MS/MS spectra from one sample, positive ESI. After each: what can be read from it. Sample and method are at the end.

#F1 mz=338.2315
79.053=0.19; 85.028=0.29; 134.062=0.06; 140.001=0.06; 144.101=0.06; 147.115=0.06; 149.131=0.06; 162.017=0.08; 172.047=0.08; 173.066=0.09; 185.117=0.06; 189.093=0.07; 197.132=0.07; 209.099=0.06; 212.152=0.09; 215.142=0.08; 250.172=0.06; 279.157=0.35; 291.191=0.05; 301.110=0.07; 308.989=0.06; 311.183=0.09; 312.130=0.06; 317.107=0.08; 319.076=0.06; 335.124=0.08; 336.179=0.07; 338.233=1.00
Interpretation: Lipid: CAR 12:3 (C19H31NO4, [M+H]+). Double-bond position and branching are not determined. tR 4.4 min.
Peaks: 79.053: C6H7+; 85.028: C4H5O2+; 144.101: C7H14NO2+; 147.115: C11H15+; 149.131: C11H17+; 279.157: C16H23O4+ loss of C3H9N; 291.191: C18H27O3+ loss of CH5NO; 338.233: C19H32NO4+ (precursor)

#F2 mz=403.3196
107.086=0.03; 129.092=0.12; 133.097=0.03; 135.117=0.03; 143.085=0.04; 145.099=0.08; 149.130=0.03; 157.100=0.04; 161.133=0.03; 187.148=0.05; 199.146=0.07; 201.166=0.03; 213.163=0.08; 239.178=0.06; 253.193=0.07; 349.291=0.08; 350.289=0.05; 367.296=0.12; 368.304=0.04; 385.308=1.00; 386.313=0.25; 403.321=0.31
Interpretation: The ion is C26H43O3+. Class: Steroids and steroid derivatives. Estimated probability 1.00. tR 4.7 min.
Peaks: 145.099: C11H13+; 187.148: C14H19+; 199.146: C15H19+; 213.163: C16H21+; 367.296: C26H39O+ loss of 2 H2O; 385.308: C26H41O2+ loss of H2O; 403.321: C26H43O3+ (precursor)

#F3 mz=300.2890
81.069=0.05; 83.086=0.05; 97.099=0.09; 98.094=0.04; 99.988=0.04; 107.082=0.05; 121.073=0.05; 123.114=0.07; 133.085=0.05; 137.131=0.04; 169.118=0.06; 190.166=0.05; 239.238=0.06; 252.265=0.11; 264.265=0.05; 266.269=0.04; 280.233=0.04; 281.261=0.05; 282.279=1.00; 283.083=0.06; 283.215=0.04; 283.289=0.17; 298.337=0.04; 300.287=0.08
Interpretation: The ion is C18H38NO2+. Estimated probability 0.99. tR 5.8 min.
Peaks: 81.069: C6H9+; 83.086: C6H11+; 97.099: C7H13+; 123.114: C9H15+; 137.131: C10H17+; 252.265: C17H34N+ loss of CH4O2; 264.265: C18H34N+ loss of 2 H2O; 282.279: C18H36NO+ loss of H2O; 300.287: C18H38NO2+ (precursor)

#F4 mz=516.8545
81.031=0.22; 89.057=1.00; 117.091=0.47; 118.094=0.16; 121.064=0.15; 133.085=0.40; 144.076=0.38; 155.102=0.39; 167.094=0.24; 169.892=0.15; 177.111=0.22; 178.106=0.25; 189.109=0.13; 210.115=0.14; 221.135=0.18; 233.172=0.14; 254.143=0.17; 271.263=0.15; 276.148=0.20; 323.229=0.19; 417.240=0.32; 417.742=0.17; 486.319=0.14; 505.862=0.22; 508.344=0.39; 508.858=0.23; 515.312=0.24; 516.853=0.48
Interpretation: Unknown. tR 6.8 min.

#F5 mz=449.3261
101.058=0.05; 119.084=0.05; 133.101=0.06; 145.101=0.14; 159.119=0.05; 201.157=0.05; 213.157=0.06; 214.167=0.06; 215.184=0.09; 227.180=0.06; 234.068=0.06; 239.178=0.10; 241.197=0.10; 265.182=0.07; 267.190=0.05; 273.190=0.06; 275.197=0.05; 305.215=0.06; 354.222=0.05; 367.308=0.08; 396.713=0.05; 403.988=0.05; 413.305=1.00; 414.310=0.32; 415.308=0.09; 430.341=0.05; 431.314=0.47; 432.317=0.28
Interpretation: The ion is C27H45O5+. Class: Steroids and steroid derivatives. Estimated probability 0.95. tR 5.0 min.
Peaks: 101.058: C5H9O2+; 119.084: C9H11+; 133.101: C10H13+; 145.101: C11H13+; 239.178: C18H23+; 275.197: C18H27O2+; 413.305: C27H41O3+ loss of 2 H2O; 431.314: C27H43O4+ loss of H2O

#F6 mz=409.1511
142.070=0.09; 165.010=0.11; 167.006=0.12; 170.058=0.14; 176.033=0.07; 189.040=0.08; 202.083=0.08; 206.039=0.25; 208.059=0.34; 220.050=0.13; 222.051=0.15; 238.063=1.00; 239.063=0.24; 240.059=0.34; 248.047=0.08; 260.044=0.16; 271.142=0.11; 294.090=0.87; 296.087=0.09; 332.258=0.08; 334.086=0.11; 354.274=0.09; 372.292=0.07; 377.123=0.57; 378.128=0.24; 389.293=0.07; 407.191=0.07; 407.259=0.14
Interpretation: Tentative: amlodipine (C20H25ClN2O5, [M+H]+), CCOC(=O)C1=C(COCCN)NC(C)=C(C(=O)OC)C1c1ccccc1Cl, or a close isomer. The isomer CCOC(=O)C1=C(COCCN)N=C(C)C(C(=O)OC)C1c1ccccc1Cl fits about as well. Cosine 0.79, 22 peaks. tR 4.4 min.
Peaks: 165.010: C9H6ClO+; 176.033: C9H6NO3+; 202.083: C12H12NO2+; 208.059: C10H10NO4+; 220.050: C12H11ClNO+; 238.063: C12H13ClNO2+; 239.063: C10H11N2O5+; 240.059: C8H15ClNO5+; 248.047: C13H11ClNO2+; 260.044: C14H11ClNO2+; 377.123: C19H22ClN2O4+ loss of CH4O

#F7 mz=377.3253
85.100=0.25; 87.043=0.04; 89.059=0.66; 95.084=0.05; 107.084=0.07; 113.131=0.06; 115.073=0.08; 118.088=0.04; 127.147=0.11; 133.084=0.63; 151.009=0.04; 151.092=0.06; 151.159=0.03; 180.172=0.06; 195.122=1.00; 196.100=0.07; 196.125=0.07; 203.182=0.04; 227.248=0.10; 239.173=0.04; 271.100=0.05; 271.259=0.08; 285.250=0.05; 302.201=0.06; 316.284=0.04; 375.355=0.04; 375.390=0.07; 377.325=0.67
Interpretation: Ion C21H45O5+, likely [M+H]+ of C21H44O5; structure open. Class: Organooxygen compounds. Estimated probability 0.94. tR 7.0 min.
Possible structures for C21H44O5 [M+H]+ (probability): 2-[2-[2-(2-tridecoxyethoxy)ethoxy]ethoxy]ethanol, CCCCCCCCCCCCCOCCOCCOCCOCCO 43%; 2-[2-[2-[2-(11-methyldodecoxy)ethoxy]ethoxy]ethoxy]ethanol, CC(C)CCCCCCCCCCOCCOCCOCCOCCO 5%; other 52%
Peaks: 85.100: C6H13+; 87.043: C4H7O2+; 95.084: C7H11+; 107.084: C8H11+; 113.131: C8H17+; 127.147: C9H19+; 195.122: C8H19O5+; 271.259: C17H35O2+; 377.325: C21H45O5+ (precursor)

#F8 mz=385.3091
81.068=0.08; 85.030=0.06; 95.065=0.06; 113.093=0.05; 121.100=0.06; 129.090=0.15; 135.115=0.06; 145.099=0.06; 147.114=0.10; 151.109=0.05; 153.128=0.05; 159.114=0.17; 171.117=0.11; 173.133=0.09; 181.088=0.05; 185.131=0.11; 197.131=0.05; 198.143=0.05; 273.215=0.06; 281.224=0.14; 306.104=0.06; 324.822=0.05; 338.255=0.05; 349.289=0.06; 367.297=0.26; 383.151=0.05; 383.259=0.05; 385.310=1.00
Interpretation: Tentative composition C26H41O2+. Estimated probability 0.77. tR 4.7 min.
Peaks: 81.068: C6H9+; 121.100: C9H13+; 129.090: C7H13O2+; 135.115: C10H15+; 145.099: C11H13+; 153.128: C10H17O+; 159.114: C12H15+; 171.117: C13H15+; 185.131: C14H17+; 197.131: C15H17+; 281.224: C21H29+; 349.289: C26H37+ loss of 2 H2O; 367.297: C26H39O+ loss of H2O; 385.310: C26H41O2+ (precursor)

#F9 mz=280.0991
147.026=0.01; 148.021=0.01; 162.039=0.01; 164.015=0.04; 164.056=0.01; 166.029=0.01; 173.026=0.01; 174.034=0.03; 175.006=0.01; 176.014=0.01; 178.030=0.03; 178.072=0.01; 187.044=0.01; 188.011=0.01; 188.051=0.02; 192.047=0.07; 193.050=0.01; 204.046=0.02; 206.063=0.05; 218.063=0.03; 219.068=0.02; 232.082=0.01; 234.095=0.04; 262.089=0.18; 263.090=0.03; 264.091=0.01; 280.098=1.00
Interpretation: The ion is C14H18NO3S+. Estimated probability 0.99. tR 4.4 min.
Peaks: 148.021: C8H6NS+; 164.015: C8H6NOS+; 166.029: C8H8NOS+; 173.026: C7H9O3S+; 174.034: C10H8NS+; 176.014: C9H6NOS+; 178.030: C9H8NOS+; 188.051: C11H10NS+ loss of C3H8O3; 192.047: C10H10NOS+ loss of C4H8O2; 204.046: C11H10NOS+ loss of C3H8O2; 206.063: C11H12NOS+ loss of C3H6O2; 218.063: C12H12NOS+ loss of C2H6O2; 234.095: C13H16NOS+ loss of CH2O2; 262.089: C14H16NO2S+ loss of H2O; 280.098: C14H18NO3S+ (precursor)

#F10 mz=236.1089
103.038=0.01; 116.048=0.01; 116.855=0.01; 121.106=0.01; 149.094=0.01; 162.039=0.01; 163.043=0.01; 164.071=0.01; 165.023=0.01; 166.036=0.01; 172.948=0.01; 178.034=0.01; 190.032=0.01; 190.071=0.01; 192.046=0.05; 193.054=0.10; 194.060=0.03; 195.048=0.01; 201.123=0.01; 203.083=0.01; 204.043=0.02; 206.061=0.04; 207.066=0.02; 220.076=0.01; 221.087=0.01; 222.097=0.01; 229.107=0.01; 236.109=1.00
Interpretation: Ion C13H18NOS+, likely [M+H]+ of C13H17NOS; structure open. Estimated probability 0.93. tR 5.2 min.
Peaks: 116.048: C8H6N+; 149.094: C10H13O+ loss of C3H5NS; 192.046: C10H10NOS+ loss of C3H8; 194.060: C10H12NOS+ loss of C3H6; 206.061: C11H12NOS+ loss of C2H6; 220.076: C12H14NOS+ loss of CH4; 236.109: C13H18NOS+ (precursor)

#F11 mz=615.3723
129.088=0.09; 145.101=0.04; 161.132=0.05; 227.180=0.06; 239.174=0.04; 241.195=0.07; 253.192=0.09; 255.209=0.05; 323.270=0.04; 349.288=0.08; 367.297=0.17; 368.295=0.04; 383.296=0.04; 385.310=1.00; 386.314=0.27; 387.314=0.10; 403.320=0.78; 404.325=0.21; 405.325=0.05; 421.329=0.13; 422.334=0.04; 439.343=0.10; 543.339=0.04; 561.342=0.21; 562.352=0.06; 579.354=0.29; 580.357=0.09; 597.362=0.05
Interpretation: Ion C32H55O11+, likely [M+H]+ of C32H54O11; structure open. Class: Steroids and steroid derivatives. Estimated probability 0.97. tR 4.3 min.
Peaks: 145.101: C11H13+; 161.132: C12H17+; 241.195: C18H25+; 253.192: C19H25+; 255.209: C19H27+; 323.270: C24H35+; 385.310: C26H41O2+; 403.320: C26H43O3+; 421.329: C26H45O4+; 439.343: C26H47O5+; 561.342: C32H49O8+ loss of 3 H2O; 597.362: C32H53O10+ loss of H2O

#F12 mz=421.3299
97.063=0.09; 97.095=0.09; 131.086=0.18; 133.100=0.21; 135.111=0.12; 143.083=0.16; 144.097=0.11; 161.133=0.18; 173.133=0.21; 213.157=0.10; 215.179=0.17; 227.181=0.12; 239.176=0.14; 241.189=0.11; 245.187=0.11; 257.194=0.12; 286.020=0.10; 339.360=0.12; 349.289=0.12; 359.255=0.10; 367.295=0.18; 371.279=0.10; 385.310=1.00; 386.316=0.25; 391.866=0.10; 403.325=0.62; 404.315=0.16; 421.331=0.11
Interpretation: The ion is C26H45O4+. Estimated probability 0.91. tR 4.7 min.
Possible structures (probability): Obeticholic acid, CCC1C(O)C2C3CCC(C(C)CCC(=O)O)C3(C)CCC2C2(C)CCC(O)CC12 as [M+H]+ 22%; CCC1(O)CC2CC(O)CCC2(C)C2CCC3(C)C(C(C)CCC(=O)O)CCC3C21 as [M+H]+ 6%; CC(O)C(O)CCC(C)C1CCC2C3C(O)CC4CC(O)CCC4(C)C3CC(O)C12C as [M+H-H2O]+ 3%; other 69%
Peaks: 97.063: C6H9O+; 133.100: C10H13+; 143.083: C11H11+; 161.133: C12H17+; 173.133: C13H17+; 215.179: C16H23+; 245.187: C17H25O+; 349.289: C26H37+ loss of H8O4; 359.255: C23H35O3+ loss of C3H10O; 367.295: C26H39O+ loss of 3 H2O; 385.310: C26H41O2+ loss of 2 H2O; 421.331: C26H45O4+ (precursor)

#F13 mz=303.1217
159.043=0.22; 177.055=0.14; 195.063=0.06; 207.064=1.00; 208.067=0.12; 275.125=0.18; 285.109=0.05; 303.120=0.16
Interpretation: The ion is C17H19O5+. Class: Isocoumarans. Estimated probability 1.00. tR 4.5 min.
Peaks: 159.043: C10H7O2+; 195.063: C10H11O4+; 207.064: C11H11O4+ loss of C6H8O; 275.125: C16H19O4+ loss of CO; 285.109: C17H17O4+ loss of H2O; 303.120: C17H19O5+ (precursor)

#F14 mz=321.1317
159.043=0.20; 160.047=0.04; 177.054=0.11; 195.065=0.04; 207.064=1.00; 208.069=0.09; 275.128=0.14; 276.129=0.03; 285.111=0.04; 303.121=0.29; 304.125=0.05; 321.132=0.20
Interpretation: Neutral formula C17H20O6 ([M+H]+); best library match mycophenolic acid, SMILES COc1c(C)c2c(c(O)c1CC=C(C)CCC(=O)O)C(=O)OC2. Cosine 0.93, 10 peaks. tR 4.5 min.
Peaks: 159.043: C10H7O2+; 177.054: C10H9O3+; 195.065: C10H11O4+ (*c1c(O)c2c(c(C)c1OC)COC2=O); 207.064: C11H11O4+ (*Cc1c(O)c2c(c(C)c1OC)COC2=O); 275.128: C16H19O4+ loss of CH2O2; 285.111: C17H17O4+ loss of 2 H2O; 303.121: C17H19O5+ loss of H2O; 321.132: C17H21O6+ (precursor)

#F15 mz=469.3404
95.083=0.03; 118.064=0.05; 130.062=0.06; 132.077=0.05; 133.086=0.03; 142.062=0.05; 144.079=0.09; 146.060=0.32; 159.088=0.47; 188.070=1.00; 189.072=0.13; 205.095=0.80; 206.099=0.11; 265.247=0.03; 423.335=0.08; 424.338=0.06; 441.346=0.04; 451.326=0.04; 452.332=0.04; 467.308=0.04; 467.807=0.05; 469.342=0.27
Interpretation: Ion C29H45N2O3+, likely [M+H]+ of C29H44N2O3; structure open. Class: Carboxylic acids and derivatives. Estimated probability 0.95. tR 7.5 min.
Peaks: 118.064: C8H8N+; 144.079: C10H10N+; 146.060: C9H8NO+; 188.070: C11H10NO2+; 205.095: C11H13N2O2+; 423.335: C28H43N2O+ loss of CH2O2; 469.342: C29H45N2O3+ (precursor)

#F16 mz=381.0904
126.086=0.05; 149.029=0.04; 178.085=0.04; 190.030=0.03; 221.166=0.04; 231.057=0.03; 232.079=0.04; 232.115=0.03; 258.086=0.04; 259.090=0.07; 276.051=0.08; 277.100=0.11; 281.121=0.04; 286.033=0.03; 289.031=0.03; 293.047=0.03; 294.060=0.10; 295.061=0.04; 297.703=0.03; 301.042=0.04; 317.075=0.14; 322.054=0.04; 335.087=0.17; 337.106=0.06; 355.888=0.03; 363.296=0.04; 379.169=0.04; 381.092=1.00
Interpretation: Unknown. tR 4.8 min.

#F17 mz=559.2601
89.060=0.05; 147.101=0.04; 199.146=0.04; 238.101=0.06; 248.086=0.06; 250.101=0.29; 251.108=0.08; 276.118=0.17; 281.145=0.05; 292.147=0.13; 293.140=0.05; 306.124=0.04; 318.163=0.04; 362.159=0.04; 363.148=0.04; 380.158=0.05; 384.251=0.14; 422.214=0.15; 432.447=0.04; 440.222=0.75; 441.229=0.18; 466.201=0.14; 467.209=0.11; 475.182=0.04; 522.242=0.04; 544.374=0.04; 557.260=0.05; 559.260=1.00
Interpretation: The ion is C33H36FN2O5+. Estimated probability 1.00. tR 5.3 min.
Peaks: 147.101: C7H15O3+; 238.101: C16H13FN+; 248.086: C17H11FN+; 250.101: C17H13FN+; 292.147: C20H19FN+; 318.163: C22H21FN+; 475.182: C31H24FN2O2+ loss of C2H12O3; 559.260: C33H36FN2O5+ (precursor)

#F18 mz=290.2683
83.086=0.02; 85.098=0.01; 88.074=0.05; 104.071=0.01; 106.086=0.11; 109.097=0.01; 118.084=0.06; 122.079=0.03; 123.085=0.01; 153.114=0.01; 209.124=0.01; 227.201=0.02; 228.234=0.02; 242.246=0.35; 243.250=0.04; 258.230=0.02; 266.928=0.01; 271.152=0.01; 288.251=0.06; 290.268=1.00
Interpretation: The ion is C16H36NO3+. Estimated probability 0.97. tR 5.3 min.
Possible structures for C16H36NO3 [M]+ (probability): dodecyl-hydroxy-bis(2-hydroxyethyl)azanium, CCCCCCCCCCCC[N+](O)(CCO)CCO 30%; other 70%
Peaks: 83.086: C6H11+; 88.074: C4H10NO+; 106.086: C4H12NO2+; 118.084: C5H12NO2+; 122.079: C4H12NO3+; 242.246: C15H32NO+ loss of CH4O2; 290.268: C16H36NO3+ (precursor)

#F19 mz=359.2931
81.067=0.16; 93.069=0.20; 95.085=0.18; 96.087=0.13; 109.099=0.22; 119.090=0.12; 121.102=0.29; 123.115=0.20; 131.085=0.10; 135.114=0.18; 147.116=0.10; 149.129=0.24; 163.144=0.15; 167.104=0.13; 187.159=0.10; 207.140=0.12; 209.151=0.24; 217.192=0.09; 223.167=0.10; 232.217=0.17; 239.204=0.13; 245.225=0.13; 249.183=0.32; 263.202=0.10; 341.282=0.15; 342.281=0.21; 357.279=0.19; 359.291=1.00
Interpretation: The ion is C24H39O2+. Estimated probability 0.96. tR 6.3 min.
Peaks: 93.069: C7H9+; 95.085: C7H11+; 109.099: C8H13+; 121.102: C9H13+; 123.115: C9H15+; 131.085: C10H11+; 135.114: C10H15+; 147.116: C11H15+; 167.104: C10H15O2+; 209.151: C13H21O2+; 217.192: C16H25+; 223.167: C14H23O2+; 245.225: C18H29+; 249.183: C16H25O2+; 341.282: C24H37O+ loss of H2O; 359.291: C24H39O2+ (precursor)

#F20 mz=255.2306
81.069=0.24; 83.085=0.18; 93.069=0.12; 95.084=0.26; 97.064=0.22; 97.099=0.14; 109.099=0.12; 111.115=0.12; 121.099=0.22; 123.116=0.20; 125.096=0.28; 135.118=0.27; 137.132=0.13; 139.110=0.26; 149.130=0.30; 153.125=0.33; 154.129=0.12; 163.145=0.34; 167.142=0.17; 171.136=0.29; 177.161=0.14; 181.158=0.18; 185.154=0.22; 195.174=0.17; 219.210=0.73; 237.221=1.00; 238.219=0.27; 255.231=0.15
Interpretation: The ion is C16H31O2+. Estimated probability 1.00. tR 5.9 min.
Peaks: 81.069: C6H9+; 83.085: C6H11+; 93.069: C7H9+; 95.084: C7H11+; 97.064: C6H9O+; 97.099: C7H13+; 109.099: C8H13+; 111.115: C8H15+; 121.099: C9H13+; 123.116: C9H15+; 125.096: C8H13O+; 137.132: C10H17+; 139.110: C9H15O+; 153.125: C10H17O+; 167.142: C11H19O+ loss of C5H12O; 171.136: C10H19O2+ loss of C6H12; 177.161: C13H21+ loss of C3H10O2; 181.158: C12H21O+ loss of C4H10O; 185.154: C11H21O2+ loss of C5H10; 195.174: C13H23O+ loss of C3H8O; 219.210: C16H27+ loss of 2 H2O; 237.221: C16H29O+ loss of H2O; 255.231: C16H31O2+ (precursor)

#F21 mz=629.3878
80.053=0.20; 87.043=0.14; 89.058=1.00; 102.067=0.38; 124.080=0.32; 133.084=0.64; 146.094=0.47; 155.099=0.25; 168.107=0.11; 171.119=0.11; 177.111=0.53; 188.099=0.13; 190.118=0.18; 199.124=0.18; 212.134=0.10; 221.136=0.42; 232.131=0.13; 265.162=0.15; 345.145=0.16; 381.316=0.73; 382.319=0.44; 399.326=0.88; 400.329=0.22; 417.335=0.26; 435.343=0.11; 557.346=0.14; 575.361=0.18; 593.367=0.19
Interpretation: Ion C33H57O11+, likely [M+H]+ of C33H56O11; structure open. Class: Steroids and steroid derivatives. Estimated probability 0.94. tR 4.5 min.
Possible structures for C33H56O11 [M+H]+ (probability): CC(CC(CC(C)(C)O)OC1OC(C(=O)O)C(O)C(O)C1O)C1CCC2C3C(O)CC4CC(O)CCC4(C)C3CC(O)C12C 10%; other 90%
Peaks: 87.043: C4H7O2+; 89.058: C4H9O2+; 133.084: C6H13O3+; 177.111: C8H17O4+; 221.136: C10H21O5+; 265.162: C12H25O6+; 345.145: C23H21O3+; 399.326: C27H43O2+; 417.335: C27H45O3+; 435.343: C27H47O4+; 557.346: C33H49O7+ loss of H8O4; 593.367: C33H53O9+ loss of 2 H2O

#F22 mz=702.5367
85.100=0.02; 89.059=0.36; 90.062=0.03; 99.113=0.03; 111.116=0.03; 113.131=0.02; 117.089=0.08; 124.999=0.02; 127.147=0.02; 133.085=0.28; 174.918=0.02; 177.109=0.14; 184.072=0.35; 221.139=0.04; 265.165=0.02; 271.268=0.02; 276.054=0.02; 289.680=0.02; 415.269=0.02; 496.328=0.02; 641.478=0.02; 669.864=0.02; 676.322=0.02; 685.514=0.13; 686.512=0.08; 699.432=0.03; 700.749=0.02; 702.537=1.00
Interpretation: The ion is best explained as C39H77NO7P+. tR 6.9 min.
Peaks: 85.100: C6H13+; 111.116: C8H15+; 113.131: C8H17+; 117.089: C6H13O2+; 124.999: C2H6O4P+; 127.147: C9H19+; 184.072: C5H15NO4P+; 685.514: C39H74O7P+ loss of NH3; 686.512: C38H73NO7P+ loss of CH4; 702.537: C39H77NO7P+ (precursor)

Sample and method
Sample origin: Homo sapiens
Mass spectrometer: maXis
Study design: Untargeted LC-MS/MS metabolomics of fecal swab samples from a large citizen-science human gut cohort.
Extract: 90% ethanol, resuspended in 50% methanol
Clinical group: unhealthy (not otherwise specified)
Material: feces
Study: AmericanGut3K dataset
Repository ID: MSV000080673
